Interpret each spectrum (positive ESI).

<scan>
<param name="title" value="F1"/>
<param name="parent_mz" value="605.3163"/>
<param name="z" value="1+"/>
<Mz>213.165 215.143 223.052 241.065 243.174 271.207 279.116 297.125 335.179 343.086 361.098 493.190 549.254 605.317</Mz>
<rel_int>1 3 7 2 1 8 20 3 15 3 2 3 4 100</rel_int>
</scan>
Fragments: 335.179 C19H28O3P+, 271.207 C19H27O+, 243.174 C17H23O+, 223.052 C11H12O3P+, 215.143 C15H19O+, 213.165 C16H21+. Tentative: Bis (2,4-di-tert-butylphenyl) pentaerythritol diphosphite (C33H50O6P2, [M+H]+), CC(C)(C)c1ccc(OP2OCC3(CO2)COP(Oc2ccc(C(C)(C)C)cc2C(C)(C)C)OC3)c(C(C)(C)C)c1, or a close isomer. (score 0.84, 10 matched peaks). Elutes at 7.2 min.

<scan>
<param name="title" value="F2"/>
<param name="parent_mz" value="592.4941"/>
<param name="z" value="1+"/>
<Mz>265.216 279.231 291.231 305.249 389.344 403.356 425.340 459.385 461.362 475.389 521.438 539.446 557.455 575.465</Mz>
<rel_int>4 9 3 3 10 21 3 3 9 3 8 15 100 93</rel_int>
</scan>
Ion C36H66NO5+, likely [M+NH4]+ of C36H62O5; structure open. Confidence 0.92. Elutes at 2.6 min.

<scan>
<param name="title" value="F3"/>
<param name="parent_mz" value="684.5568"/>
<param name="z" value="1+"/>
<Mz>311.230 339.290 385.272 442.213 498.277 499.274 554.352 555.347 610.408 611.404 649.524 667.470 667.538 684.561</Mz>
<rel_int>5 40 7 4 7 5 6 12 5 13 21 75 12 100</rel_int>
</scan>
Main product ions: 385.272 C25H37O3+, 339.290 C21H39O3+. [M+NH4]+ of DG 18:1_22:6, C43H70O5 (rule-based lipid annotation). Elutes at 7.5 min.

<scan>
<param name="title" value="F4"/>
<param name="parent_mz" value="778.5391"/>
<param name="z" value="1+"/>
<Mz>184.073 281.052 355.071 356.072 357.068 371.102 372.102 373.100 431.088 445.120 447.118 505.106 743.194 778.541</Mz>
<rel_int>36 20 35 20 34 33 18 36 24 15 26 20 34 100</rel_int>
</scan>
[M+H]+ of PC 36:6, C44H76NO8P (rule-based lipid annotation). Elutes at 5.5 min.

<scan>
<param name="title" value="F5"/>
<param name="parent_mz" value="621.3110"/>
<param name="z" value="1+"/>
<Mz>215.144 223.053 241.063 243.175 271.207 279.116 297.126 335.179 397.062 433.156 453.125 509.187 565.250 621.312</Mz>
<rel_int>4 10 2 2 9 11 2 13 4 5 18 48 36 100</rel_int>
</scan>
Assigned ions: 565.250 C29H43O7P2+, 509.187 C25H35O7P2+, 453.125 C21H27O7P2+, 433.156 C19H31O7P2+, 271.207 C19H27O+, 223.053 C11H12O3P+. Ion C33H51O7P2+, likely [M+H]+ of C33H50O7P2; structure open. Likely class: Benzene and substituted derivatives. Confidence 0.95. Elutes at 4.8 min.
Possible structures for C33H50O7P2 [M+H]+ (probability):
- CC(C)(C)c1ccc(OP2OCC3(CO2)COP(=O)(Oc2ccc(C(C)(C)C)cc2C(C)(C)C)OC3)c(C(C)(C)C)c1, p=30%
- CC(C)(C)c1ccc(OP2(=O)OCC3(CO2)COP(=O)(c2ccc(C(C)(C)C)cc2C(C)(C)C)OC3)c(C(C)(C)C)c1 (in silico), p=4%
- other, p=66%

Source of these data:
Run type: pooled QC
Method: reversed-phase LC-MS QTOF positive mode
Project: Metabolomics Workbench ST000744 - GNPS - Metabolomics of intensive weight management clinic (IWMC) weight loss
